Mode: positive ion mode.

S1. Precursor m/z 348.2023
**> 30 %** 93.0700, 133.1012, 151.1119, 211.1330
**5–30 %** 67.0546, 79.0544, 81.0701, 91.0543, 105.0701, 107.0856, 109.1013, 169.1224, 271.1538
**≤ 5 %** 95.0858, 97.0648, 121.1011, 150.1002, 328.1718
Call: Ion C16H30NO7+, likely [M+NH4]+ of C16H26O7; structure open. (p = 1.00). Retention 4.2 min.
Fragment ions: 67.0546 = C5H7+ | 79.0544 = C6H7+ | 81.0701 = C6H9+ | 91.0543 = C7H7+ | 93.0700 = C7H9+ | 95.0858 = C7H11+ | 97.0648 = C6H9O+ | 105.0701 = C8H9+ | 107.0856 = C8H11+ | 109.1013 = C8H13+ | 121.1011 = C9H13+ | 151.1119 = C10H15O+ | 169.1224 = C10H17O2+ | 211.1330 = C12H19O3+ | 271.1538 = C14H23O5+ (C2H7NO2 lost)

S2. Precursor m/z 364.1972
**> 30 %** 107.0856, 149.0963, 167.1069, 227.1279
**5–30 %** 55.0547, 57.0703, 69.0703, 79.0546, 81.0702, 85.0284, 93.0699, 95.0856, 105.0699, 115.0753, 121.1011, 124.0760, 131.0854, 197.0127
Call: Ion C16H30NO8+, likely [M+NH4]+ of C16H26O8; structure open. Likely class: Carboxylic acids and derivatives. (p = 0.97). Retention 4.2 min.
Fragment ions: 55.0547 = C4H7+ | 57.0703 = C4H9+ | 69.0703 = C5H9+ | 79.0546 = C6H7+ | 81.0702 = C6H9+ | 85.0284 = C4H5O2+ | 93.0699 = C7H9+ | 95.0856 = C7H11+ | 105.0699 = C8H9+ | 107.0856 = C8H11+ | 115.0753 = C6H11O2+ | 121.1011 = C9H13+ | 131.0854 = C10H11+ | 149.0963 = C10H13O+ | 167.1069 = C10H15O2+ | 227.1279 = C12H19O4+

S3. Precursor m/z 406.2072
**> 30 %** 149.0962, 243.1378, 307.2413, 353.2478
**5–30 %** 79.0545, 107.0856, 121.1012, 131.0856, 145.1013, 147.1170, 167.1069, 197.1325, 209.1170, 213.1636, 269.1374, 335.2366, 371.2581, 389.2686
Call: Ion C18H32NO9+, likely [M+NH4]+ of C18H28O9; structure open. (p = 0.98). Retention 4.2 min.
Fragment ions: 79.0545 = C6H7+ | 107.0856 = C8H11+ | 121.1012 = C9H13+ | 131.0856 = C10H11+ | 145.1013 = C11H13+ | 147.1170 = C11H15+ | 149.0962 = C10H13O+ | 167.1069 = C10H15O2+ | 197.1325 = C15H17+ | 209.1170 = C12H17O3+ | 213.1636 = C16H21+ | 243.1378 = C16H19O2+ | 269.1374 = C14H21O5+

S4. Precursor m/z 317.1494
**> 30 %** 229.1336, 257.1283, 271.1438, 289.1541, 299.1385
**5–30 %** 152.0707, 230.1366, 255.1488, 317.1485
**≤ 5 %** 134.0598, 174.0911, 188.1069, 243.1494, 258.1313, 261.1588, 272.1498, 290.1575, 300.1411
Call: Ion C17H21N2O4+, likely [M+H]+ of C17H20N2O4; structure open. (p = 0.86). Retention 4.2 min.
Fragment ions: 134.0598 = C8H8NO+ | 152.0707 = C8H10NO2+ | 174.0911 = C11H12NO+ | 229.1336 = C14H17N2O+ (C3H4O3 lost) | 243.1494 = C15H19N2O+ (C2H2O3 lost) | 255.1488 = C16H19N2O+ (CH2O3 lost) | 257.1283 = C15H17N2O2+ (C2H4O2 lost) | 271.1438 = C16H19N2O2+ (CH2O2 lost) | 289.1541 = C16H21N2O3+ (CO lost) | 299.1385 = C17H19N2O3+ (H2O lost) | 317.1485 = precursor
Ranked candidates for C17H20N2O4 [M+H]+: CCC1=C(C)C(=O)NC1=Cc1[nH]c(C=O)c(CCC(=O)O)c1C (in silico) 0.11 | CCC1=C(C)C(=Cc2[nH]c(C=O)c(CCC(=O)O)c2C)NC1=O (in silico) 0.05 | none of these 0.84

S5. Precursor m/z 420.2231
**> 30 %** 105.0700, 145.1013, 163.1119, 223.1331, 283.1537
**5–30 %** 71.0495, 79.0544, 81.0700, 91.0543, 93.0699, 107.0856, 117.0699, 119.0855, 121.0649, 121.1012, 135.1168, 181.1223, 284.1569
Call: Ion C19H34NO9+, likely [M+NH4]+ of C19H30O9; structure open. (p = 0.99). Retention 4.2 min.
Fragment ions: 71.0495 = C4H7O+ | 79.0544 = C6H7+ | 81.0700 = C6H9+ | 91.0543 = C7H7+ | 93.0699 = C7H9+ | 105.0700 = C8H9+ | 107.0856 = C8H11+ | 117.0699 = C9H9+ | 119.0855 = C9H11+ | 121.0649 = C8H9O+ | 121.1012 = C9H13+ | 135.1168 = C10H15+ | 145.1013 = C11H13+ | 163.1119 = C11H15O+ | 181.1223 = C11H17O2+ | 223.1331 = C13H19O3+ | 283.1537 = C15H23O5+
Ranked candidates for C19H30O9 [M+NH4]+: CC(=O)OCC(OC(C)=O)C(OC(C)=O)C1OC(C)(C)CC(OC(C)=O)C1C 0.07 | CCC(OC(C)=O)C(C)C1OC(OC(C)=O)(C(=O)OC)CC(OC(C)=O)C1C 0.03 | none of these 0.90

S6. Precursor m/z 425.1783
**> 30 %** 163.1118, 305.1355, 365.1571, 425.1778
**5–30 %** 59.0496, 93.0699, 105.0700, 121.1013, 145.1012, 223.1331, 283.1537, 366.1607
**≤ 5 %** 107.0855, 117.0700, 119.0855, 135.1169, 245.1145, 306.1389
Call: Ion C19H30NaO9+, likely [M+Na]+ of C19H30O9; structure open. (p = 0.97). Retention 4.2 min.
Fragment ions: 59.0496 = C3H7O+ | 93.0699 = C7H9+ | 105.0700 = C8H9+ | 107.0855 = C8H11+ | 119.0855 = C9H11+ | 121.1013 = C9H13+ | 135.1169 = C10H15+ | 145.1012 = C11H13+ | 163.1118 = C11H15O+ | 223.1331 = C13H19O3+ | 245.1145 = C13H18NaO3+ | 283.1537 = C15H23O5+ | 305.1355 = C15H22NaO5+ | 365.1571 = C17H26NaO7+ (C2H4O2 lost) | 425.1778 = precursor
Ranked candidates for C19H30O9 [M+Na]+: CCC(OC(C)=O)C(C)C1OC(OC(C)=O)(C(=O)OC)CC(OC(C)=O)C1C 0.07 | CC(=O)OCC(OC(C)=O)C(OC(C)=O)C1OC(C)(C)CC(OC(C)=O)C1C 0.05 | CCC(OC(C)=O)C(OC(C)=O)C1OC(C)(C(=O)OC)CC(OC(C)=O)C1C 0.04 | CCC(OC(C)=O)C(OC(C)=O)C1OC(OC(C)=O)(C(=O)OC)CC(C)C1C 0.04 | none of these 0.80

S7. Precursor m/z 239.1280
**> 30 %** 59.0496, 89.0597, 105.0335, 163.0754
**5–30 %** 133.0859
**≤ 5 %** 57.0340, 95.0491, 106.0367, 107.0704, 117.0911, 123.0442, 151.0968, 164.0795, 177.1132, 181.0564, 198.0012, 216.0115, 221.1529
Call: Ion C13H19O4+, likely [M+H]+ of C13H18O4; structure open. (p = 0.95). Retention 4.3 min.
Fragment ions: 57.0340 = C3H5O+ | 59.0496 = C3H7O+ | 89.0597 = C4H9O2+ | 95.0491 = C6H7O+ | 105.0335 = C7H5O+ | 163.0754 = C10H11O2+ (C3H8O2 lost)
Ranked candidates for C13H18O4 [M+H]+: 2-[2-(2-methoxyethoxy)ethoxy]-1-phenylethanone, COCCOCCOCC(=O)c1ccccc1 0.14 | 1-(2-hydroxypropoxy)propan-2-yl benzoate, CC(O)COCC(C)OC(=O)c1ccccc1 0.09 | none of these 0.77

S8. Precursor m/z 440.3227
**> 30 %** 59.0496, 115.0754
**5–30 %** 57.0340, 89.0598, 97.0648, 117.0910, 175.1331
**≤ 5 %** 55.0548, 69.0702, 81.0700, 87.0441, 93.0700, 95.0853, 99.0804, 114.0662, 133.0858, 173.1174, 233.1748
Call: Ion C21H46NO8+, likely [M+NH4]+ of C21H42O8; structure open. Likely class: Organooxygen compounds. (p = 0.99). Retention 4.3 min.
Fragment ions: 57.0340 = C3H5O+ | 59.0496 = C3H7O+ | 69.0702 = C5H9+ | 89.0598 = C4H9O2+ | 97.0648 = C6H9O+ | 115.0754 = C6H11O2+ | 117.0910 = C6H13O2+ | 175.1331 = C9H19O3+
Ranked candidates for C21H42O8 [M+NH4]+: CC(O)COC(C)COC(C)COC(C)COC(C)COC(C)COCC1CO1 (in silico) 0.10 | CC(=O)COC(C)COC(C)COC(C)COC(C)COC(C)COC(C)CO (in silico) 0.03 | none of these 0.87

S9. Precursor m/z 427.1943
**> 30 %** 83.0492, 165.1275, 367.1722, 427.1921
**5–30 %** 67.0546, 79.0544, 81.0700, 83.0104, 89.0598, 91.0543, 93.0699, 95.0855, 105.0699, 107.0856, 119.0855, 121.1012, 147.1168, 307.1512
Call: Ion C19H32NaO9+, likely [M+Na]+ of C19H32O9; structure open. Likely class: Carboxylic acids and derivatives. (p = 0.97). Retention 4.3 min.
Fragment ions: 67.0546 = C5H7+ | 79.0544 = C6H7+ | 81.0700 = C6H9+ | 83.0104 = C2H4NaO2+ | 83.0492 = C5H7O+ | 89.0598 = C4H9O2+ | 91.0543 = C7H7+ | 93.0699 = C7H9+ | 95.0855 = C7H11+ | 105.0699 = C8H9+ | 107.0856 = C8H11+ | 119.0855 = C9H11+ | 121.1012 = C9H13+ | 147.1168 = C11H15+ | 165.1275 = C11H17O+ | 307.1512 = C15H24NaO5+ | 367.1722 = C17H28NaO7+ (C2H4O2 lost) | 427.1921 = precursor

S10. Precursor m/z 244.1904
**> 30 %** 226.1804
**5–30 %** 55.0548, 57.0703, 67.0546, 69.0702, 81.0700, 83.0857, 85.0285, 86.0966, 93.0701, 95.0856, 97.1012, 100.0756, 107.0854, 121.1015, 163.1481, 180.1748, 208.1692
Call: Ion C13H26NO3+, likely [M+H]+ of C13H25NO3; structure open. Likely class: Fatty Acyls. (p = 0.96). Retention 4.3 min.
Fragment ions: 55.0548 = C4H7+ | 57.0703 = C4H9+ | 67.0546 = C5H7+ | 69.0702 = C5H9+ | 81.0700 = C6H9+ | 83.0857 = C6H11+ | 85.0285 = C4H5O2+ | 86.0966 = C5H12N+ | 93.0701 = C7H9+ | 95.0856 = C7H11+ | 97.1012 = C7H13+ | 100.0756 = C5H10NO+ | 107.0854 = C8H11+ | 121.1015 = C9H13+ | 163.1481 = C12H19+ (CH7NO3 lost) | 180.1748 = C12H22N+ (CH2O2 + H2O lost) | 208.1692 = C13H22NO+ (2 H2O lost) | 226.1804 = C13H24NO2+ (H2O lost)
Ranked candidates for C13H25NO3 [M+H]+: 13-amino-13-oxotridecanoic acid, NC(=O)CCCCCCCCCCCC(=O)O (in silico) 0.21 | none of these 0.79

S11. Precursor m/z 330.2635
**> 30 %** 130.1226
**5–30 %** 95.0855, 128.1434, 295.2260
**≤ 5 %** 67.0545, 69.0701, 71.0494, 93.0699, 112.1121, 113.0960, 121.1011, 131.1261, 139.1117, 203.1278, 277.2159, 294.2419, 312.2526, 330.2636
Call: Ion formula C18H36NO4+; adduct and structure open. (p = 0.99). Retention 4.3 min.
Fragment ions: 95.0855 = C7H11+ | 128.1434 = C8H18N+ | 130.1226 = C7H16NO+ | 295.2260 = C18H31O3+ (H2O + NH3 lost) | 330.2636 = precursor

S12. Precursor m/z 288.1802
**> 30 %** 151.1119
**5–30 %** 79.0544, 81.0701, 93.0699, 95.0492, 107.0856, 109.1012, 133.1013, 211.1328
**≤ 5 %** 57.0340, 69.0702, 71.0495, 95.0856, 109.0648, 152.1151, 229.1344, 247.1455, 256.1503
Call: Ion C14H26NO5+, likely [M+NH4]+ of C14H22O5; structure open. (p = 0.94). Retention 4.4 min.
Fragment ions: 69.0702 = C5H9+ | 79.0544 = C6H7+ | 81.0701 = C6H9+ | 93.0699 = C7H9+ | 95.0492 = C6H7O+ | 107.0856 = C8H11+ | 109.1012 = C8H13+ | 151.1119 = C10H15O+ | 211.1328 = C12H19O3+ (C2H7NO2 lost)

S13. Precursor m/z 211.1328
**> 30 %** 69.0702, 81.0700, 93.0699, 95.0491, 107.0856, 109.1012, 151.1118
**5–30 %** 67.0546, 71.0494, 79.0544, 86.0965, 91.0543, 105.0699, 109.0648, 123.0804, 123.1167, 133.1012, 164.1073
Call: Ion formula C12H19O3+; adduct and structure open. Possibly formed in the source. (p = 1.00). Retention 4.4 min.
Fragment ions: 67.0546 = C5H7+ | 69.0702 = C5H9+ | 71.0494 = C4H7O+ | 79.0544 = C6H7+ | 81.0700 = C6H9+ | 91.0543 = C7H7+ | 93.0699 = C7H9+ | 95.0491 = C6H7O+ | 105.0699 = C8H9+ | 107.0856 = C8H11+ | 109.0648 = C7H9O+ | 109.1012 = C8H13+ | 123.0804 = C8H11O+ (C4H8O2 lost) | 123.1167 = C9H15+ (C3H4O3 lost) | 151.1118 = C10H15O+ (C2H4O2 lost)

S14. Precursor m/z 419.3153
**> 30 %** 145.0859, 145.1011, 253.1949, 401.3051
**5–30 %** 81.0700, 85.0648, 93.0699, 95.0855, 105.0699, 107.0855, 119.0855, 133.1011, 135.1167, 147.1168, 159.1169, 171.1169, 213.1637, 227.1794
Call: Level 3: related to the [M+H-2H2O]+ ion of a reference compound, CC(CCC(O)CCO)C1CCC2C3C(O)CC4CC(O)CCC4(C)C3CC(O)C12C, with +O (+15.9949 Da). Ion formula C26H43O4+. The formula is firmer than the structure. Retention 4.4 min.
Fragment ions: 95.0855 = C7H11+ | 105.0699 = C8H9+ | 107.0855 = C8H11+ | 119.0855 = C9H11+ | 135.1167 = C10H15+ | 145.1011 = C11H13+ | 147.1168 = C11H15+ | 159.1169 = C12H15+ | 171.1169 = C13H15+ | 213.1637 = C16H21+ | 227.1794 = C17H23+ | 401.3051 = C26H41O3+ (H2O lost)

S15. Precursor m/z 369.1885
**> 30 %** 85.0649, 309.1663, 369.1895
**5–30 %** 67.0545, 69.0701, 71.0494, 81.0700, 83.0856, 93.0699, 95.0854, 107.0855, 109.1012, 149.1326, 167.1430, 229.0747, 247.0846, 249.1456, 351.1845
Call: Ion C17H30NaO7+, likely [M+Na]+ of C17H30O7; structure open. (p = 0.93). Retention 4.4 min.
Fragment ions: 67.0545 = C5H7+ | 69.0701 = C5H9+ | 71.0494 = C4H7O+ | 81.0700 = C6H9+ | 83.0856 = C6H11+ | 85.0649 = C5H9O+ | 93.0699 = C7H9+ | 95.0854 = C7H11+ | 107.0855 = C8H11+ | 109.1012 = C8H13+ | 149.1326 = C11H17+ | 167.1430 = C11H19O+ | 249.1456 = C13H22NaO3+ | 309.1663 = C15H26NaO5+ (C2H4O2 lost) | 369.1895 = precursor

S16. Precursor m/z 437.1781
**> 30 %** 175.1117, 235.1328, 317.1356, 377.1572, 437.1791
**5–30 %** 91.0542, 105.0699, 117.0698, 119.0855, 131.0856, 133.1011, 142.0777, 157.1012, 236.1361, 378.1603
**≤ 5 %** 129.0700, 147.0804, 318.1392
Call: Ion C20H30NaO9+, likely [M+Na]+ of C20H30O9; structure open. Likely class: Carboxylic acids and derivatives. (p = 1.00). Retention 4.4 min.
Fragment ions: 91.0542 = C7H7+ | 105.0699 = C8H9+ | 117.0698 = C9H9+ | 119.0855 = C9H11+ | 129.0700 = C10H9+ | 131.0856 = C10H11+ | 147.0804 = C10H11O+ | 157.1012 = C12H13+ | 175.1117 = C12H15O+ | 235.1328 = C14H19O3+ | 317.1356 = C16H22NaO5+ | 377.1572 = C18H26NaO7+ (C2H4O2 lost) | 437.1791 = precursor
Ranked candidates for C20H30O9 [M+Na]+: C=C(CCOC(C)=O)CC1CC(OC(C)=O)C(OC(C)=O)C(CCOC(C)=O)O1 0.11 | CC(=O)OC(C)CC(CC(CC1CC2CC(CC(=O)O2)O1)OC(C)=O)OC(C)=O (in silico) 0.09 | CC(=O)OC(C)CC(CC(CC1CC(OC(C)=O)C=CO1)OC(C)=O)OC(C)=O (in silico) 0.05 | C=CC(CC(COC(C)=O)OC(C)=O)OC(C=C)CC(COC(C)=O)OC(C)=O 0.04 | none of these 0.71

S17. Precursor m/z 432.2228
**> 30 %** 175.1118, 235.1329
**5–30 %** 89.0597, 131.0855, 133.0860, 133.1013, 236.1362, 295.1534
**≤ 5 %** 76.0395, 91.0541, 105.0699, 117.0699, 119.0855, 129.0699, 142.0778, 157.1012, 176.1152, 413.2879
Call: Ion C20H34NO9+, likely [M+NH4]+ of C20H30O9; structure open. Likely class: Carboxylic acids and derivatives. (p = 0.99). Retention 4.4 min.
Fragment ions: 89.0597 = C4H9O2+ | 105.0699 = C8H9+ | 117.0699 = C9H9+ | 131.0855 = C10H11+ | 157.1012 = C12H13+ | 175.1118 = C12H15O+ | 235.1329 = C14H19O3+ | 295.1534 = C16H23O5+

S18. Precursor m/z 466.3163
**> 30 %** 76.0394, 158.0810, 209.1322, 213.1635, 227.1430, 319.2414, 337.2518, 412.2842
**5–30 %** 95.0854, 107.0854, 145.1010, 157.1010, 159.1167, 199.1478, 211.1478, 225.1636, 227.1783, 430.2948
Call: [M+H]+ of glycocholic acid (C26H43NO6); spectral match. CC(CCC(O)=NCC(=O)O)C1CCC2C3C(O)CC4CC(O)CCC4(C)C3CC(O)C12C. Retention 4.5 min.
Fragment ions: 76.0394 = C2H6NO2+ | 95.0854 = C7H11+ | 107.0854 = C8H11+ | 145.1010 = C11H13+ | 157.1010 = C12H13+ | 158.0810 = C7H12NO3+ | 159.1167 = C12H15+ | 199.1478 = C15H19+ | 209.1322 = C16H17+ | 211.1478 = C16H19+ | 213.1635 = C16H21+ | 225.1636 = C17H21+ | 227.1430 = C16H19O+ | 227.1783 = C17H23+ | 319.2414 = C24H31+ | 337.2518 = C24H33O+ | 412.2842 = C26H38NO3+ (3 H2O lost) | 430.2948 = C26H40NO4+ (2 H2O lost)

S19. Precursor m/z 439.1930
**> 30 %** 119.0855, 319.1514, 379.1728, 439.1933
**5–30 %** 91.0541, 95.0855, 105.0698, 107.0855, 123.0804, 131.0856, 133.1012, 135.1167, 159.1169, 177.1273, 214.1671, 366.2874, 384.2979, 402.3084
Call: Ion C20H32NaO9+, likely [M+Na]+ of C20H32O9; structure open. Likely class: Carboxylic acids and derivatives. (p = 0.97). Retention 4.5 min.
Fragment ions: 91.0541 = C7H7+ | 95.0855 = C7H11+ | 105.0698 = C8H9+ | 107.0855 = C8H11+ | 119.0855 = C9H11+ | 123.0804 = C8H11O+ | 131.0856 = C10H11+ | 135.1167 = C10H15+ | 159.1169 = C12H15+ | 177.1273 = C12H17O+ | 319.1514 = C16H24NaO5+ | 379.1728 = C18H28NaO7+ (C2H4O2 lost) | 439.1933 = precursor

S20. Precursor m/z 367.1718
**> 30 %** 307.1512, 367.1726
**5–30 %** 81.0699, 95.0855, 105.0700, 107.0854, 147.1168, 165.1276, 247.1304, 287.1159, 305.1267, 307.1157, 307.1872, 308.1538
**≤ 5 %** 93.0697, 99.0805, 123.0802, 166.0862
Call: Ion C17H28NaO7+, likely [M+Na]+ of C17H28O7; structure open. Likely class: Carboxylic acids and derivatives. (p = 0.91). Retention 4.5 min.
Fragment ions: 81.0699 = C6H9+ | 93.0697 = C7H9+ | 95.0855 = C7H11+ | 99.0805 = C6H11O+ | 105.0700 = C8H9+ | 107.0854 = C8H11+ | 123.0802 = C8H11O+ | 147.1168 = C11H15+ | 165.1276 = C11H17O+ | 247.1304 = C13H20NaO3+ | 307.1157 = C14H20NaO6+ (C3H8O lost) | 307.1512 = C15H24NaO5+ (C2H4O2 lost) | 367.1726 = precursor

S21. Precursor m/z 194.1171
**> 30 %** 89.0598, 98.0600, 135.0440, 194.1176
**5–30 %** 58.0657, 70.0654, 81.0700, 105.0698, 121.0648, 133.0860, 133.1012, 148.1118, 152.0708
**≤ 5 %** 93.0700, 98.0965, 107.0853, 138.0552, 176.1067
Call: Ion formula C11H16NO2+; adduct and structure open. (p = 0.99). Retention 4.5 min.
Fragment ions: 58.0657 = C3H8N+ | 70.0654 = C4H8N+ | 81.0700 = C6H9+ | 93.0700 = C7H9+ | 98.0600 = C5H8NO+ (C6H8O lost) | 98.0965 = C6H12N+ (C5H4O2 lost) | 105.0698 = C8H9+ (C3H7NO2 lost) | 107.0853 = C8H11+ (C3H5NO2 lost) | 121.0648 = C8H9O+ (C3H7NO lost) | 135.0440 = C8H7O2+ (C3H9N lost) | 138.0552 = C7H8NO2+ (C4H8 lost) | 148.1118 = C10H14N+ (CH2O2 lost) | 152.0708 = C8H10NO2+ (C3H6 lost) | 176.1067 = C11H14NO+ (H2O lost) | 194.1176 = precursor
Ranked candidates for C11H16NO2 [M]+: C[N+](C)(C)CC(=O)c1ccc(O)cc1 (in silico) 0.06 | (4-carboxyphenyl)methyl-trimethylazanium, C[N+](C)(C)Cc1ccc(C(=O)O)cc1 0.04 | none of these 0.90

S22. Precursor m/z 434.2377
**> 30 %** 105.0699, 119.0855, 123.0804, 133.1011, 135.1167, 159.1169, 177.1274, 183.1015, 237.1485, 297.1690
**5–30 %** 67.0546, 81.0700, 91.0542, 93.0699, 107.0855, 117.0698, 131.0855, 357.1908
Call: Ion C20H36NO9+, likely [M+NH4]+ of C20H32O9; structure open. Likely class: Carboxylic acids and derivatives. (p = 0.99). Retention 4.5 min.
Fragment ions: 67.0546 = C5H7+ | 81.0700 = C6H9+ | 91.0542 = C7H7+ | 93.0699 = C7H9+ | 105.0699 = C8H9+ | 107.0855 = C8H11+ | 117.0698 = C9H9+ | 119.0855 = C9H11+ | 123.0804 = C8H11O+ | 131.0855 = C10H11+ | 135.1167 = C10H15+ | 159.1169 = C12H15+ | 177.1274 = C12H17O+ | 183.1015 = C10H15O3+ | 237.1485 = C14H21O3+ | 297.1690 = C16H25O5+ | 357.1908 = C18H29O7+ (C2H7NO2 lost)

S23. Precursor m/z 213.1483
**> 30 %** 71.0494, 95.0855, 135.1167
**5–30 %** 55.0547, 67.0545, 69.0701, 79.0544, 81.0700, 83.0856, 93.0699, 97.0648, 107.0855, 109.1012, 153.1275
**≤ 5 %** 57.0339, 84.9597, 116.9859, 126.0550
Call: Ion formula C12H21O3+; adduct and structure open. (p = 1.00). Retention 4.5 min.
Fragment ions: 55.0547 = C4H7+ | 57.0339 = C3H5O+ | 67.0545 = C5H7+ | 69.0701 = C5H9+ | 71.0494 = C4H7O+ | 79.0544 = C6H7+ | 81.0700 = C6H9+ | 83.0856 = C6H11+ | 93.0699 = C7H9+ | 95.0855 = C7H11+ | 97.0648 = C6H9O+ | 107.0855 = C8H11+ | 109.1012 = C8H13+ | 135.1167 = C10H15+ (C2H6O3 lost) | 153.1275 = C10H17O+ (C2H4O2 lost)

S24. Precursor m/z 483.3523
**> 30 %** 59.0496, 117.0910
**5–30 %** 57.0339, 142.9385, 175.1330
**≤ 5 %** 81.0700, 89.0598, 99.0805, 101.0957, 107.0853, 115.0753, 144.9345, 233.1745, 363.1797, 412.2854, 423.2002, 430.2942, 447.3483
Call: PPG (8), C24H50O9, [M+H]+, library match (level 2). SMILES CC(O)COC(C)COC(C)COC(C)COC(C)COC(C)COC(C)COC(C)CO. (Organic oxygen compounds / Organooxygen compounds). Retention 4.5 min.
Fragment ions: 57.0339 = C3H5O+ | 59.0496 = C3H7O+ | 99.0805 = C6H11O+ | 101.0957 = C6H13O+ | 115.0753 = C6H11O2+ | 117.0910 = C6H13O2+ | 175.1330 = C9H19O3+ | 233.1745 = C12H25O4+

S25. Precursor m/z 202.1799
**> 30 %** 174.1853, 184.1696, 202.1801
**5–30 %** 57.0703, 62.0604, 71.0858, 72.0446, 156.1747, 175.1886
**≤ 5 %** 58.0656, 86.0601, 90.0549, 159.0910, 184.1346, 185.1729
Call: Ion C11H24NO2+, likely [M+H]+ of C11H23NO2; structure open. Likely class: Carboxylic acids and derivatives. (p = 0.99). Retention 4.5 min.
Fragment ions: 57.0703 = C4H9+ | 62.0604 = C2H8NO+ | 71.0858 = C5H11+ | 72.0446 = C3H6NO+ | 156.1747 = C10H22N+ (CH2O2 lost) | 174.1853 = C10H24NO+ (CO lost) | 184.1696 = C11H22NO+ (H2O lost) | 202.1801 = precursor
Ranked candidates for C11H23NO2 [M+H]+: CCCCCCCCN(C=O)CCO (in silico) 0.19 | none of these 0.81

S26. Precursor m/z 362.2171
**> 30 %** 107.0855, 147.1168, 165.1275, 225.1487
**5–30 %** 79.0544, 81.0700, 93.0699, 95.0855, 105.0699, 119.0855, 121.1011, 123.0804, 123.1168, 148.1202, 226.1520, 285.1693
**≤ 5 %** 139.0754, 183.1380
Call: Ion C17H32NO7+, likely [M+NH4]+ of C17H28O7; structure open. (p = 0.99). Retention 4.6 min.
Fragment ions: 79.0544 = C6H7+ | 81.0700 = C6H9+ | 93.0699 = C7H9+ | 95.0855 = C7H11+ | 105.0699 = C8H9+ | 107.0855 = C8H11+ | 119.0855 = C9H11+ | 121.1011 = C9H13+ | 123.0804 = C8H11O+ | 123.1168 = C9H15+ | 139.0754 = C8H11O2+ | 147.1168 = C11H15+ | 165.1275 = C11H17O+ | 183.1380 = C11H19O2+ | 225.1487 = C13H21O3+ | 285.1693 = C15H25O5+ (C2H7NO2 lost)

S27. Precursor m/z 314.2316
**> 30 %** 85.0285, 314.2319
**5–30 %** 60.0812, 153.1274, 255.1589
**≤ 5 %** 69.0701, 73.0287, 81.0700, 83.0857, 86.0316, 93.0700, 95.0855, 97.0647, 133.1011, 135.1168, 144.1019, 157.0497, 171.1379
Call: CAR 10:1, C17H31NO4, [M+H]+; acylcarnitine by its class-specific fragments. Retention 4.6 min.
Fragment ions: 60.0812 = C3H10N+ | 85.0285 = C4H5O2+ | 153.1274 = C10H17O+ | 157.0497 = C7H9O4+ | 255.1589 = C14H23O4+ (C3H9N lost) | 314.2319 = precursor

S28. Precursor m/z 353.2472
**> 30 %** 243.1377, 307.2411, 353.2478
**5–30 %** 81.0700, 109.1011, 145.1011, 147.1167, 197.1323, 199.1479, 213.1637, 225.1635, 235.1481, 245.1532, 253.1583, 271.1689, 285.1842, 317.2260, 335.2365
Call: Ion formula C24H33O2+; adduct and structure open. Likely class: Steroids and steroid derivatives. Possibly formed in the source. (p = 1.00). Retention 4.6 min.
Fragment ions: 81.0700 = C6H9+ | 109.1011 = C8H13+ | 145.1011 = C11H13+ | 147.1167 = C11H15+ | 197.1323 = C15H17+ | 199.1479 = C15H19+ | 213.1637 = C16H21+ | 225.1635 = C17H21+ | 235.1481 = C18H19+ | 243.1377 = C16H19O2+ | 245.1532 = C16H21O2+ | 253.1583 = C18H21O+ | 271.1689 = C18H23O2+ (C6H10 lost) | 285.1842 = C19H25O2+ (C5H8 lost) | 307.2411 = C23H31+ (CH2O2 lost) | 317.2260 = C24H29+ (2 H2O lost) | 335.2365 = C24H31O+ (H2O lost) | 353.2478 = precursor

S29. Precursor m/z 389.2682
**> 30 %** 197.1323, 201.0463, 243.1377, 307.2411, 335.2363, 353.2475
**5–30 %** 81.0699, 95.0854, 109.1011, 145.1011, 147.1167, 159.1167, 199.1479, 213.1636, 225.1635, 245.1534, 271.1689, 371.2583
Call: Ion formula C24H37O4+; adduct and structure open. Likely class: Steroids and steroid derivatives. (p = 1.00). Retention 4.6 min.
Fragment ions: 81.0699 = C6H9+ | 95.0854 = C7H11+ | 109.1011 = C8H13+ | 145.1011 = C11H13+ | 147.1167 = C11H15+ | 159.1167 = C12H15+ | 197.1323 = C15H17+ | 199.1479 = C15H19+ | 213.1636 = C16H21+ | 225.1635 = C17H21+ | 243.1377 = C16H19O2+ | 245.1534 = C16H21O2+ | 271.1689 = C18H23O2+ | 307.2411 = C23H31+ (CH6O4 lost) | 335.2363 = C24H31O+ (3 H2O lost) | 353.2475 = C24H33O2+ (2 H2O lost) | 371.2583 = C24H35O3+ (H2O lost)

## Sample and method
Organism: Homo sapiens
Mass spectrometer: Q Exactive
Study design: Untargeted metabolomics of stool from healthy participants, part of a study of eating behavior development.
Material: stool
Clinical group: healthy
Extract: ethanol-water (9:1)
Method: C18 RP-UHPLC, Q Exactive, positive mode
Project: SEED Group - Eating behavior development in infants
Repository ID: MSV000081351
